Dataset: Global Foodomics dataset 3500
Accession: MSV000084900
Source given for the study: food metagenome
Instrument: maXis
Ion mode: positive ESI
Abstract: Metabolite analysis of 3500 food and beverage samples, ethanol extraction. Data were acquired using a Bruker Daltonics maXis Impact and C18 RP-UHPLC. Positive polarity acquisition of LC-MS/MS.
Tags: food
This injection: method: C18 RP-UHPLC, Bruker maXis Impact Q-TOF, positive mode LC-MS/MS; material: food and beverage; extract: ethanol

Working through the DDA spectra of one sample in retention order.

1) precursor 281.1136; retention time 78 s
- 91.053, 0.09
- 103.054, 0.17 C8H7+
- 110.073, 0.05
- 120.081, 1.00 C8H10N+
- 121.084, 0.05
- 129.072, 0.06
- 130.067, 0.07
- 131.048, 0.09
- 144.081, 0.09 C10H10N+
- 166.085, 0.15
- 172.074, 0.10
- 175.086, 0.11
- 200.071, 0.24 C12H10NO2+ (loss of CH7NO3)
- 267.094, 0.05
Annotation?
[M+H]+ of C13H16N2O5: Asp-Phe, NC(CC(=O)O)C(=O)NC(Cc1ccccc1)C(=O)O, or an isomer much like it. Class: Carboxylic acids and derivatives. Confidence 0.98.
Ranked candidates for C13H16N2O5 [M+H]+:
- Asp-Phe, NC(CC(=O)O)C(=O)NC(Cc1ccccc1)C(=O)O, p=0.98
- something else, p=0.02

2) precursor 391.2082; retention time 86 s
- 128.107, 0.05 C7H14NO+
- 164.108, 0.15 C10H14NO+
- 212.128, 0.18 C11H18NO3+
- 213.136, 0.04
- 216.123, 0.07 C10H18NO4+
- 230.139, 1.00 C11H20NO4+
- 231.143, 0.11
- 248.149, 0.07 C11H22NO5+
- 307.166, 0.25 C16H23N2O4+ (loss of CH8O4)
- 308.169, 0.05
- 309.180, 0.05 C16H25N2O4+ (loss of CH6O4)
- 355.185, 0.19
- 356.186, 0.05
- 373.199, 0.05 C17H29N2O7+ (loss of H2O)
Identity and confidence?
Ion C17H31N2O8+, likely [M+H]+ of C17H30N2O8; structure open. Class: Carboxylic acids and derivatives. Confidence 0.93.
Ranked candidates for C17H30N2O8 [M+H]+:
- CC(C)CC(NCC(=O)C(O)C(O)C(O)CO)C(=O)N1CCCC1C(=O)O (in silico), p=0.17
- CCC(C)C(NCC(=O)C(O)C(O)C(O)CO)C(=O)N1CCCC1C(=O)O (in silico), p=0.03
- something else, p=0.80

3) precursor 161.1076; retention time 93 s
- 91.054, 0.06 C7H7+ (loss of C3H6N2)
- 115.055, 0.20 C9H7+ (loss of CH6N2)
- 117.069, 0.25
- 127.054, 0.07
- 128.051, 0.05
- 143.073, 0.46 C10H9N+•
- 144.081, 1.00 C10H10N+ (loss of NH3)
- 145.084, 0.10
- 155.060, 0.10
What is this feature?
The ion is C10H13N2+. Confidence 1.00.

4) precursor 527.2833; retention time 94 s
- 70.063, 0.06
- 169.132, 0.16
- 171.115, 0.07
- 197.129, 0.24 C10H17N2O2+
- 199.107, 0.09
- 213.087, 0.11 C9H13N2O4+
- 230.114, 1.00 C9H16N3O4+
- 231.117, 0.11
- 298.174, 0.15
- 313.148, 0.05 C8H21N6O7+
- 331.163, 0.07 C13H23N4O6+
- 346.999, 0.06
- 428.212, 0.09
- 527.288, 0.26 C23H39N6O8+ precursor
Identity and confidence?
Ion C23H39N6O8+, likely [M+H]+ of C23H38N6O8; structure open. Class: Peptidomimetics. Confidence 0.98.
Ranked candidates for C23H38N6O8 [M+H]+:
- CC(C)C(N)C(=O)N1CCCC1C(=O)NC(C(=O)N1CCCC1C(=O)NC(CC(N)=O)C(=O)O)C(C)O (in silico), p=0.20
- something else, p=0.80

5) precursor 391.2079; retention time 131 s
- 116.070, 0.08 C5H10NO2+
- 164.107, 0.16 C10H14NO+
- 212.129, 0.15 C11H18NO3+
- 230.139, 1.00 C11H20NO4+
- 231.142, 0.14
- 242.102, 0.05
- 248.150, 0.08 C11H22NO5+
- 307.166, 0.41 C16H23N2O4+ (loss of CH8O4)
- 308.168, 0.08
- 355.186, 0.25
- 356.190, 0.06
- 373.199, 0.05
Annotation?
Ion C17H31N2O8+, likely [M+H]+ of C17H30N2O8; structure open. Confidence 0.94.
Ranked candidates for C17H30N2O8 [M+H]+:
- CC(C)CC(NCC(=O)C(O)C(O)C(O)CO)C(=O)N1CCCC1C(=O)O (in silico), p=0.17
- CCC(C)C(NCC(=O)C(O)C(O)C(O)CO)C(=O)N1CCCC1C(=O)O (in silico), p=0.03
- something else, p=0.80

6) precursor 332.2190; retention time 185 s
- 72.081, 0.04 C4H10N+
- 101.070, 0.14
- 110.096, 0.08
- 120.082, 0.11 C8H10N+
- 121.082, 0.05
- 128.109, 0.16
- 129.102, 0.08 C6H13N2O+
- 155.119, 0.08 C8H15N2O+
- 156.075, 0.05
- 173.129, 1.00 C8H17N2O2+
- 174.133, 0.05
What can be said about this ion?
Ion C15H30N3O5+, likely [M+H]+ of C15H29N3O5; structure open. Confidence 0.95.

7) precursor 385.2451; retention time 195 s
- 70.065, 0.19 C4H8N+
- 84.082, 0.04
- 86.097, 0.10 C5H12N+
- 110.070, 0.04
- 169.134, 1.00 C9H17N2O+
- 170.138, 0.08
- 175.108, 0.11 C7H15N2O3+
- 183.149, 0.32 C10H19N2O+
- 197.129, 0.36 C10H17N2O2+
- 211.143, 0.23
- 272.161, 0.53 C12H22N3O4+
- 273.164, 0.05
- 385.247, 0.05 C18H33N4O5+ precursor
Annotation?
Ion C18H33N4O5+, likely [M+H]+ of C18H32N4O5; structure open. Class: Polypeptides. Confidence 0.97.
Ranked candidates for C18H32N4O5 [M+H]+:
- CCC(C)C(N)C(=O)N1CCCC1C(=O)NC(C(=O)NCC(=O)O)C(C)C (in silico), p=0.07
- CC(C)CC(N)C(=O)N1CCCC1C(=O)NC(C(=O)NCC(=O)O)C(C)C (in silico), p=0.04
- something else, p=0.89

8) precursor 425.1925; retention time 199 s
- 116.071, 0.20 C5H10NO2+
- 120.082, 0.22 C8H10N+
- 132.082, 0.10 C9H10N+
- 162.092, 0.11 C10H12NO+
- 198.091, 0.15 C13H12NO+
- 228.102, 0.09 C14H14NO2+
- 246.114, 0.19 C14H16NO3+
- 263.140, 0.16 C14H19N2O3+
- 264.124, 1.00 C14H18NO4+
- 265.128, 0.20
- 341.150, 0.56 C19H21N2O4+ (loss of CH8O4)
- 342.152, 0.12
- 389.171, 0.54 C20H25N2O6+ (loss of 2 H2O)
- 390.175, 0.10
Identity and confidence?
Ion C20H29N2O8+, likely [M+H]+ of C20H28N2O8; structure open. Class: Carboxylic acids and derivatives. Confidence 0.93.
Ranked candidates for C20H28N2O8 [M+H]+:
- O=C(CNC(Cc1ccccc1)C(=O)N1CCCC1C(=O)O)C(O)C(O)C(O)CO (in silico), p=0.13
- O=C(O)C1CCCN1C(=O)C(Cc1ccccc1)NCC1(O)OC(CO)C(O)C1O (in silico), p=0.04
- something else, p=0.83

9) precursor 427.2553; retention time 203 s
- 70.065, 0.22 C4H8N+
- 86.097, 0.39 C5H12N+
- 116.071, 0.39 C5H10NO2+
- 120.080, 0.14
- 171.113, 1.00 C8H15N2O2+
- 172.114, 0.12
- 183.150, 0.52 C10H19N2O+
- 198.091, 0.21
- 199.108, 0.96 C9H15N2O3+
- 211.145, 0.20 C11H19N2O2+
- 264.124, 0.66 C14H18NO4+
- 312.192, 0.26 C15H26N3O4+
- 341.151, 0.47
- 389.171, 0.21
Annotation?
Ion C20H35N4O6+, likely [M+H]+ of C20H34N4O6; structure open. Class: Polypeptides. Confidence 0.94.
Ranked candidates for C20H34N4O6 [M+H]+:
- CCC(C)C(NC(=O)C1CCCN1C(=O)C(N)C(C)O)C(=O)N1CCCC1C(=O)O (in silico), p=0.07
- CC(C)CC(NC(=O)C1CCCN1C(=O)C(N)C(C)O)C(=O)N1CCCC1C(=O)O (in silico), p=0.06
- something else, p=0.87

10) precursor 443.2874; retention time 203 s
- 70.066, 0.10 C4H8N+
- 86.096, 0.24 C5H12N+
- 110.072, 0.31 C5H8N3+
- 120.082, 0.09 C8H10N+
- 183.150, 1.00 C10H19N2O+
- 184.151, 0.12
- 211.143, 0.55
- 212.148, 0.09
- 233.153, 0.12 C13H19N3O+•
- 263.139, 0.11
- 264.146, 0.10 C11H22NO6+
- 292.140, 0.09
- 330.203, 0.48 C15H28N3O5+
- 443.291, 0.08 C21H39N4O6+ precursor
Best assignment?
Ion C21H39N4O6+, likely [M+H]+ of C21H38N4O6; structure open. Class: Polypeptides. Confidence 0.94.
Ranked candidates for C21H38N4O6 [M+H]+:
- CCC(C)C(N)C(=O)N1CCCC1C(=O)NC(C(=O)NC(C(=O)O)C(C)O)C(C)CC (in silico), p=0.06
- CCC(C)C(N)C(=O)N1CCCC1C(=O)NC(CC(C)C)C(=O)NC(C(=O)O)C(C)O (in silico), p=0.04
- something else, p=0.90

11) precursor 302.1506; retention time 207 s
- 70.066, 0.06
- 114.054, 0.07
- 116.071, 0.05
- 125.072, 0.04
- 130.065, 0.11
- 132.081, 0.44 C9H10N+
- 142.066, 0.11
- 144.081, 0.10 C10H10N+
- 159.092, 1.00 C10H11N2+
- 160.094, 0.05
- 170.060, 0.18 C11H8NO+
- 285.124, 0.05 C16H17N2O3+ (loss of NH3)
Identity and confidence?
Formula C16H19N3O3, ion [M+H]+. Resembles trp-pro (NC(Cc1c[nH]c2ccccc12)C(=O)N1CCCC1C(=O)O) but not peak for peak; possibly an isomer.

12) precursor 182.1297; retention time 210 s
- 112.114, 0.05
- 124.051, 0.82 C5H6N3O+ (loss of C4H10)
- 125.053, 0.07
- 126.067, 0.26 C5H8N3O+ (loss of C4H8)
- 131.973, 0.05
- 138.065, 0.04
- 139.075, 1.00 C6H9N3O+•
- 140.081, 0.19
- 152.084, 0.05
- 182.129, 0.21 C9H16N3O+ precursor
Which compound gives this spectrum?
Ion C9H16N3O+, likely [M+H]+ of C9H15N3O; structure open. Confidence 0.98.

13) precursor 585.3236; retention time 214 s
- 70.066, 0.12 C4H8N+
- 133.060, 0.21 C4H9N2O3+
- 183.150, 0.23 C10H19N2O+
- 199.107, 0.44 C9H15N2O3+
- 211.144, 0.22 C11H19N2O2+
- 227.103, 1.00 C10H15N2O4+
- 228.105, 0.14
- 246.144, 0.26
- 340.186, 0.76
- 341.190, 0.16
- 455.214, 0.16 C20H31N4O8+
- 472.241, 0.54 C20H34N5O8+
- 473.243, 0.17
- 585.322, 0.45 C26H45N6O9+ precursor
Identity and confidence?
Ion C26H45N6O9+, likely [M+H]+ of C26H44N6O9; structure open. Confidence 1.00.
Ranked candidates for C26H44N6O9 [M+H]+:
- CCC(C)C(N)C(=O)N1CCCC1C(=O)NC(CCC(=O)O)C(=O)NC(C(=O)NC(CC(N)=O)C(=O)O)C(C)CC (in silico), p=0.11
- CCC(C)C(N)C(=O)N1CCCC1C(=O)NC(CCC(=O)O)C(=O)NC(CC(C)C)C(=O)NC(CC(N)=O)C(=O)O (in silico), p=0.04
- something else, p=0.85

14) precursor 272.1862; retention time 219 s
- 83.087, 0.07 C6H11+
- 85.029, 1.00 C4H5O2+
- 129.092, 0.04 C7H13O2+
- 144.102, 0.08 C7H14NO2+
- 213.112, 0.20 C11H17O4+ (loss of C3H9N)
- 272.185, 0.23
Annotation?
Level 3: CAR 7:1 | C14H25NO4 | [M+H]+.

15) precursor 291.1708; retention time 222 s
- 146.097, 0.05 C10H12N+
- 171.092, 0.13 C11H11N2+
- 199.124, 0.07 C13H15N2+ (loss of C3H8O3)
- 213.139, 0.29 C14H17N2+ (loss of C2H6O3)
- 214.146, 0.97 C14H18N2+•
- 215.151, 0.13
- 227.155, 0.17 C15H19N2+ (loss of CH2O2 + H2O)
- 228.125, 0.07
- 243.149, 0.99 C15H19N2O+ (loss of CH4O2)
- 244.153, 0.15
- 255.150, 0.14 C16H19N2O+ (loss of 2 H2O)
- 258.137, 0.05
- 273.160, 1.00 C16H21N2O2+ (loss of H2O)
- 274.163, 0.13
Annotation?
Ion C16H23N2O3+, likely [M+H]+ of C16H22N2O3; structure open. Confidence 0.87.

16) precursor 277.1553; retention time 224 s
- 146.097, 0.21 C10H12N+
- 163.123, 1.00 C10H15N2+
- 164.126, 0.10
- 217.135, 0.05 C13H17N2O+ (loss of C2H4O2)
- 277.155, 0.24 C15H21N2O3+ precursor
Best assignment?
Ion C15H21N2O3+, likely [M+H]+ of C15H20N2O3; structure open. Confidence 0.72.

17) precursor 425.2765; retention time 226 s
- 70.066, 0.22 C4H8N+
- 86.097, 0.10 C5H12N+
- 116.071, 0.25 C5H10NO2+
- 169.134, 0.77 C9H17N2O+
- 170.136, 0.09
- 183.150, 0.78 C10H19N2O+
- 184.152, 0.11
- 197.129, 0.47 C10H17N2O2+
- 211.145, 1.00 C11H19N2O2+
- 212.148, 0.14
- 215.140, 0.09 C10H19N2O3+
- 310.213, 0.20 C16H28N3O3+
- 312.189, 0.11
- 425.277, 0.08 C21H37N4O5+ precursor
Best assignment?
Ion C21H37N4O5+, likely [M+H]+ of C21H36N4O5; structure open. Confidence 1.00.
Ranked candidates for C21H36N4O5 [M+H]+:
- CC(C)CC(N)C(=O)N1CCCC1C(=O)NC(C(=O)N1CCCC1C(=O)O)C(C)C (in silico), p=0.14
- CCC(C)C(N)C(=O)N1CCCC1C(=O)NC(C(=O)N1CCCC1C(=O)O)C(C)C (in silico), p=0.04
- something else, p=0.82

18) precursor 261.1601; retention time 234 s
- 157.076, 0.09 C10H9N2+
- 171.092, 0.12 C11H11N2+ (loss of C4H10O2)
- 172.099, 0.06
- 199.123, 0.22 C13H15N2+ (loss of C2H6O2)
- 200.131, 0.20 C13H16N2+•
- 201.102, 0.07 C12H13N2O+ (loss of C3H8O)
- 213.139, 0.17 C14H17N2+ (loss of CH4O2)
- 214.147, 0.93 C14H18N2+•
- 215.153, 0.44
- 216.156, 0.06
- 227.118, 0.14 C14H15N2O+ (loss of CH6O)
- 228.125, 0.15 C14H16N2O+•
- 243.149, 1.00 C15H19N2O+ (loss of H2O)
- 244.153, 0.14
What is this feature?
Ion C15H21N2O2+, likely [M+H]+ of C15H20N2O2; structure open. Confidence 0.99.

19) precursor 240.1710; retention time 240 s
- 71.050, 0.10
- 81.047, 0.05
- 114.066, 0.14 C4H8N3O+
- 124.086, 0.04
- 127.111, 0.05 C8H15O+
- 137.108, 0.72 C8H13N2+
- 138.107, 0.05
- 151.125, 0.05
- 180.148, 0.24
- 208.145, 1.00 C11H18N3O+ (loss of CH4O)
- 209.147, 0.10
- 222.160, 0.07 C12H20N3O+ (loss of H2O)
- 240.170, 0.05 C12H22N3O2+ precursor
What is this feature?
Ion C12H22N3O2+, likely [M+H]+ of C12H21N3O2; structure open. Confidence 0.97.

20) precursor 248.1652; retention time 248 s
- 105.070, 0.39 C8H9+
- 106.074, 0.05
- 118.077, 0.05
- 131.086, 0.09 C10H11+
- 133.101, 1.00 C10H13+
- 134.105, 0.13
Identity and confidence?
The ion is C15H22NO2+. Class: Prenol lipids. Confidence 1.00.

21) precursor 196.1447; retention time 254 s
- 70.065, 0.08 C4H8N+
- 107.050, 0.12 C7H7O+ (loss of C3H11N3)
- 111.080, 0.06 C7H11O+ (loss of C3H7N3)
- 124.051, 0.92 C5H6N3O+ (loss of C5H12)
- 126.067, 0.35 C5H8N3O+ (loss of C5H10)
- 126.127, 0.08 C8H16N+ (loss of C2H2N2O)
- 135.045, 0.17
- 138.067, 0.07 C6H8N3O+ (loss of C4H10)
- 139.074, 1.00 C6H9N3O+•
- 140.079, 0.09
- 168.149, 0.06 C9H18N3+ (loss of CO)
- 196.144, 0.53 C10H18N3O+ precursor
What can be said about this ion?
Ion C10H18N3O+, likely [M+H]+ of C10H17N3O; structure open. Confidence 0.93.
Ranked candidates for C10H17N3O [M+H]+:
- CCCCCC=C1C(=O)NC(=N)N1C (in silico), p=0.15
- 4-[[methyl(pentyl)amino]methylidene]-1H-imidazol-5-one, CCCCCN(C)C=C1N=CNC1=O, p=0.06
- 2-amino-4-methyl-5-(3-methylbutyl)-1H-pyrimidin-6-one, Cc1nc(N)[nH]c(=O)c1CCC(C)C, p=0.04
- something else, p=0.75

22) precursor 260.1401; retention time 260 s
- 148.078, 0.13
- 149.095, 0.20 C8H11N3+•
- 188.071, 0.81 C11H10NO2+ (loss of C3H8N2)
- 188.106, 0.22 C12H14NO+ (loss of C2H4N2O)
- 189.077, 0.16
- 190.123, 0.14 C12H16NO+ (loss of C2H2N2O)
- 203.095, 0.96 C12H13NO2+•
- 213.067, 0.34
- 216.100, 0.16
- 218.118, 1.00 C13H16NO2+ (loss of CH2N2)
- 219.121, 0.16
- 228.090, 0.20 C13H12N2O2+•
- 243.113, 0.58 C14H15N2O2+ (loss of NH3)
- 260.141, 0.29 C14H18N3O2+ precursor
What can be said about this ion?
Ion formula probably C14H18N3O2+. Confidence 0.78.

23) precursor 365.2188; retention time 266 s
- 114.066, 0.05 C4H8N3O+
- 164.144, 0.08 C11H18N+
- 176.144, 0.09 C12H18N+
- 206.154, 0.06 C13H20NO+
- 208.133, 0.12 C12H18NO2+
- 252.160, 1.00 C14H22NO3+
- 253.162, 0.13
Best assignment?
C18H29N4O4+ fits the precursor and fragments; [M+H]+ of C18H28N4O4. Structure not assigned.

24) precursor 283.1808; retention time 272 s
- 93.070, 0.09 C7H9+
- 103.054, 0.12 C8H7+
- 121.065, 0.98 C8H9O+
- 122.067, 0.08
- 146.096, 0.17 C10H12N+
- 163.123, 1.00 C10H15N2+
- 164.124, 0.05
- 175.124, 0.06
- 283.182, 0.71 C18H23N2O+ precursor
Which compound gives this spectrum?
Ion C18H23N2O+, likely [M+H]+ of C18H22N2O; structure open. Confidence 0.87.

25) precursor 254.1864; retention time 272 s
- 71.050, 0.10 C4H7O+
- 114.066, 0.06 C4H8N3O+
- 126.065, 0.04
- 151.124, 0.66 C9H15N2+
- 152.128, 0.05
- 194.166, 0.25 C11H20N3+ (loss of C2H4O2)
- 222.160, 1.00 C12H20N3O+ (loss of CH4O)
- 223.163, 0.15
- 236.176, 0.07 C13H22N3O+ (loss of H2O)
- 254.187, 0.10 C13H24N3O2+ precursor
Best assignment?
Ion C13H24N3O2+, likely [M+H]+ of C13H23N3O2; structure open. Confidence 0.78.

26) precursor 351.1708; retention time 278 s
- 118.066, 0.18 C8H8N+
- 130.065, 0.53 C9H8N+
- 132.044, 0.26 C8H6NO+
- 133.101, 0.27 C10H13+
- 148.112, 0.24 C10H14N+
- 158.060, 1.00 C10H8NO+
- 160.077, 0.17 C10H10NO+
- 172.113, 0.17 C12H14N+
- 174.128, 0.13 C12H16N+
- 175.086, 0.41 C10H11N2O+
- 206.119, 0.16
- 218.118, 0.24 C13H16NO2+
- 305.165, 0.30 C20H21N2O+ (loss of CH2O2)
- 351.171, 0.39 C21H23N2O3+ precursor
What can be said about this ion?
Ion C21H23N2O3+, likely [M+H]+ of C21H22N2O3; structure open. Confidence 0.87.

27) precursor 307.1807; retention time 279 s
- 118.066, 0.06 C8H8N+
- 132.045, 0.17 C8H6NO+
- 132.081, 0.28 C9H10N+
- 133.101, 0.06 C10H13+
- 142.066, 0.15 C10H8N+
- 148.112, 0.30 C10H14N+
- 160.076, 1.00 C10H10NO+
- 161.078, 0.12
- 307.181, 0.50 C20H23N2O+ precursor
What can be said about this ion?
The ion is C20H23N2O+. Confidence 0.99.

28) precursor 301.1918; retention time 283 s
- 159.092, 0.11 C10H11N2+
- 185.108, 0.14 C12H13N2+
- 186.116, 0.11 C12H14N2+•
- 201.139, 1.00 C13H17N2+
- 202.142, 0.11
- 301.191, 0.81 C18H25N2O2+ precursor
Which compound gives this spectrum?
Ion formula probably C18H25N2O2+. Confidence 0.62.

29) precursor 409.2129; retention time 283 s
- 103.055, 0.03 C8H7+
- 107.050, 0.02 C7H7O+
- 131.049, 0.03 C9H7O+
- 199.121, 0.05
- 213.139, 0.06 C14H17N2+
- 243.150, 0.14 C15H19N2O+
- 244.153, 0.03
- 261.160, 0.10 C15H21N2O2+
- 347.174, 0.03
- 361.193, 0.13
- 362.194, 0.04
- 391.201, 0.19 C24H27N2O3+ (loss of H2O)
- 392.209, 0.05
- 409.212, 1.00 C24H29N2O4+ precursor
Best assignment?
The ion is C24H29N2O4+. Confidence 0.94.

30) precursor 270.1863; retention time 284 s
- 91.055, 0.06 C7H7+
- 105.070, 0.46 C8H9+
- 117.069, 0.10 C9H9+
- 118.078, 0.08
- 131.086, 0.05 C10H11+
- 133.102, 1.00 C10H13+
- 134.104, 0.10
- 156.078, 0.04
- 171.116, 0.07
- 226.123, 0.04 C15H16NO+ (loss of C3H8)
- 244.132, 0.06
What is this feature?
The ion is C18H24NO+. Confidence 0.97.

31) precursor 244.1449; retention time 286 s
- 130.065, 0.50 C9H8N+
- 131.073, 0.21 C9H9N+•
- 132.081, 0.49 C9H10N+
- 133.101, 0.29 C10H13+
- 144.081, 0.11 C10H10N+
- 159.104, 0.06 C11H13N+•
- 174.104, 0.10 C10H12N3+ (loss of C4H6O)
- 174.128, 0.54 C12H16N+ (loss of C2H2N2O)
- 175.131, 0.06
- 202.098, 0.55 C11H12N3O+ (loss of C3H6)
- 214.098, 0.22 C12H12N3O+ (loss of C2H6)
- 228.114, 0.12 C13H14N3O+ (loss of CH4)
- 229.121, 0.22 C13H15N3O+•
- 244.145, 1.00 C14H18N3O+ precursor
What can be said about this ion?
Ion C14H18N3O+, likely [M+H]+ of C14H17N3O; structure open. Confidence 0.99.
Ranked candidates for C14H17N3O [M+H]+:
- CC(C)c1ccc(C=C2C(=O)N=C(N)N2C)cc1, p=0.15
- something else, p=0.85

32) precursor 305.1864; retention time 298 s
- 118.066, 0.29 C8H8N+
- 160.112, 0.23 C11H14N+
- 206.118, 1.00 C12H16NO2+ (loss of C5H9NO)
- 207.121, 0.10
What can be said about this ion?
Ion C17H25N2O3+, likely [M+H]+ of C17H24N2O3; structure open. Confidence 0.97.

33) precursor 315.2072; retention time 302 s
- 159.092, 0.08 C10H11N2+
- 185.108, 0.14 C12H13N2+
- 186.114, 0.14
- 200.131, 0.05
- 201.139, 0.95 C13H17N2+
- 202.143, 0.13
- 315.207, 1.00 C19H27N2O2+ precursor
Identity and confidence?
The ion is C19H27N2O2+. Confidence 0.95.
